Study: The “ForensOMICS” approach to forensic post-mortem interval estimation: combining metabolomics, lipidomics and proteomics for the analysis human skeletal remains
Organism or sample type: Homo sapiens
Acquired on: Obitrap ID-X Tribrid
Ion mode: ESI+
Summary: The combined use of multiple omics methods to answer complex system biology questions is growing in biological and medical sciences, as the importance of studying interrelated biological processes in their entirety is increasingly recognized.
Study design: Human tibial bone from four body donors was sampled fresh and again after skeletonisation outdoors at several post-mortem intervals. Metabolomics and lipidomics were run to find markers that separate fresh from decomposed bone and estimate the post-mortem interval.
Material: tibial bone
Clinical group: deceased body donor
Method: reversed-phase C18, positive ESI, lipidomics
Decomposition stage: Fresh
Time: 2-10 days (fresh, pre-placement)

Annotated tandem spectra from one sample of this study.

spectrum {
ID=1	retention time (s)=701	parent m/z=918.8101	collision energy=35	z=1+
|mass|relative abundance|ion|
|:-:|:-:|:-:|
|93.069|9|C7H9+|
|95.085|22|C7H11+|
|107.085|8|C8H11+|
|109.101|15|C8H13+|
|121.101|8|C9H13+|
|123.116|8|C9H15+|
|135.116|7|C10H15+|
|149.132|6|C11H17+|
|243.210|6|C18H27+|
|261.221|14|C18H29O+|
|277.215|7|C18H29O2+|
|279.231|14|C18H31O2+|
|339.288|7|C21H39O3+|
|341.305|8|C21H41O3+|
|491.374|6|C30H51O5+|
|493.388|7|C30H53O5+|
|599.501|9||
|601.518|23|C39H69O4+|
|603.534|24|C39H71O4+|
|605.549|100|C39H73O4+|
|617.513|94|C39H69O5+|
|619.528|74|C39H71O5+|
}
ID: Likely formula C57H104O7 ([M+NH4]+, ion C57H108NO7+). Class: Glycerolipids.

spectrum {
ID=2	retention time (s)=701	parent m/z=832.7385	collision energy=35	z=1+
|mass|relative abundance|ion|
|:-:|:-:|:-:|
|93.070|5|C7H9+|
|95.085|16|C7H11+|
|97.101|6|C7H13+|
|107.085|4||
|109.101|11|C8H13+|
|121.101|11|C9H13+|
|123.117|6|C9H15+|
|135.117|10|C10H15+|
|149.132|5|C11H17+|
|237.221|5|C16H29O+|
|263.237|4||
|533.456|57|C34H61O4+|
|535.472|70|C34H63O4+|
|545.457|7|C35H61O4+|
|547.472|57|C35H63O4+|
|561.487|100|C36H65O4+|
|573.487|38|C37H65O4+|
|575.503|15|C37H67O4+|
|587.503|10|C38H67O4+|
|589.518|24|C38H69O4+|
|601.519|14|C39H69O4+|
|815.712|4||
}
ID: Lipid: TG 49:3 (C52H94O6, [M+NH4]+).

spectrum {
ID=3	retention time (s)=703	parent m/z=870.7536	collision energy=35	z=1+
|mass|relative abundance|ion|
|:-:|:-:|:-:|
|91.054|7|C7H7+|
|93.070|13|C7H9+|
|95.085|25|C7H11+|
|105.069|7|C8H9+|
|107.085|11|C8H11+|
|109.101|14|C8H13+|
|119.085|6|C9H11+|
|121.101|14|C9H13+|
|123.117|7|C9H15+|
|133.101|7|C10H13+|
|135.116|8|C10H15+|
|149.132|6|C11H17+|
|261.221|12|C18H29O+|
|263.237|10|C18H31O+|
|313.273|5|C19H37O3+|
|571.471|18|C37H63O4+|
|573.487|100|C37H65O4+|
|575.503|98|C37H67O4+|
|597.487|88|C39H65O4+|
|599.503|27|C39H67O4+|
|601.519|8|C39H69O4+|
|853.725|11|C55H97O6+ (loss of NH3)|
}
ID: Level 3: TG 52:5 | C55H96O6 | [M+NH4]+. Sum composition; the individual chains are not resolved.

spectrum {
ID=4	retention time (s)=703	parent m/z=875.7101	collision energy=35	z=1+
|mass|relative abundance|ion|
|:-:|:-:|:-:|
|93.070|1|C7H9+|
|95.085|1|C7H11+|
|109.101|1|C8H13+|
|121.101|1|C9H13+|
|573.486|2|C37H65O4+|
|575.503|2|C37H67O4+|
|576.506|1||
|578.521|1||
|595.469|2||
|597.485|3||
|619.469|3|C39H64NaO4+|
|621.487|1|C41H65O4+|
|875.708|100|C55H96NaO6+ (precursor)|
}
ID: Likely formula C55H96O6 ([M+Na]+, ion C55H96NaO6+). Class: Glycerolipids.

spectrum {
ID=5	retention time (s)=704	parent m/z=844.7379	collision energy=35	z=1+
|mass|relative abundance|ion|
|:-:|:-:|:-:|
|93.070|10|C7H9+|
|95.085|25|C7H11+|
|107.085|8|C8H11+|
|109.101|13|C8H13+|
|121.101|16|C9H13+|
|135.116|13|C10H15+|
|261.221|10|C18H29O+|
|263.236|8|C18H31O+|
|313.273|8|C19H37O3+|
|337.273|8|C21H37O3+|
|339.289|8|C21H39O3+|
|545.456|49|C35H61O4+|
|547.472|100|C35H63O4+|
|549.487|49|C35H65O4+|
|571.471|49|C37H63O4+|
|573.487|66|C37H65O4+|
|575.503|45|C37H67O4+|
|577.518|8|C37H69O4+|
|599.503|33|C39H67O4+|
|601.518|30|C39H69O4+|
|603.534|20|C39H71O4+|
|827.711|8|C53H95O6+ (loss of NH3)|
}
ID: [M+NH4]+ of TG 50:4, C53H94O6 (rule-based lipid annotation). Sum composition; the individual chains are not resolved.

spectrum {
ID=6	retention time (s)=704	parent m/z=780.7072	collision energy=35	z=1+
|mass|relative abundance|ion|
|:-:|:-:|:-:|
|85.101|9|C6H13+|
|95.085|28|C7H11+|
|97.101|10|C7H13+|
|109.101|17|C8H13+|
|121.101|7|C9H13+|
|123.116|10|C9H15+|
|135.116|6|C10H15+|
|265.252|6|C18H33O+|
|479.409|6|C30H55O4+|
|481.425|68|C30H57O4+|
|493.426|18|C31H57O4+|
|495.441|29|C31H59O4+|
|507.441|83|C32H59O4+|
|509.456|61|C32H61O4+|
|521.456|100|C33H61O4+|
|523.471|13|C33H63O4+|
|535.472|77|C34H63O4+|
|537.488|26|C34H65O4+|
|549.489|24||
|563.503|59|C36H67O4+|
|577.519|13|C37H69O4+|
|591.534|9|C38H71O4+|
}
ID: Level 3: TG 45:1 | C48H90O6 | [M+NH4]+. Only the total of carbons and double bonds is known.

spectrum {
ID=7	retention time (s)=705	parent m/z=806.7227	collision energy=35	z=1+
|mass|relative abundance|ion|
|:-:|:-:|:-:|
|93.070|4|C7H9+|
|95.085|25|C7H11+|
|97.101|5|C7H13+|
|109.101|14|C8H13+|
|121.101|7|C9H13+|
|123.116|8|C9H15+|
|135.116|5|C10H15+|
|149.132|4||
|263.236|7|C18H31O+|
|507.440|31|C32H59O4+|
|509.456|100|C32H61O4+|
|519.441|14|C33H59O4+|
|521.456|15|C33H61O4+|
|533.456|42|C34H61O4+|
|535.471|35|C34H63O4+|
|547.471|86|C35H63O4+|
|549.486|7|C35H65O4+|
|561.487|66|C36H65O4+|
|563.503|18|C36H67O4+|
|575.503|26|C37H67O4+|
|577.519|4||
|589.518|18|C38H69O4+|
}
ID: [M+NH4]+ of TG 47:2, C50H92O6 (rule-based lipid annotation). Sum composition; the individual chains are not resolved.

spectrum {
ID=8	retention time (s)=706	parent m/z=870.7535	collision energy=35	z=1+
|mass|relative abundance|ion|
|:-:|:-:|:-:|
|93.070|17|C7H9+|
|95.085|28|C7H11+|
|109.101|15|C8H13+|
|121.101|15|C9H13+|
|135.116|12|C10H15+|
|261.221|11|C18H29O+|
|524.475|14||
|550.489|14||
|571.470|14|C37H63O4+|
|572.474|30||
|573.487|51|C37H65O4+|
|574.490|100||
|575.503|39|C37H67O4+|
|576.506|74||
|597.487|29|C39H65O4+|
|598.490|77||
|599.503|19|C39H67O4+|
|600.506|43||
|601.518|16|C39H69O4+|
|602.522|24||
|626.522|21||
|854.730|19|C55H98O6+•|
}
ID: Lipid: TG 52:5 (C55H96O6, [M+NH4]+).
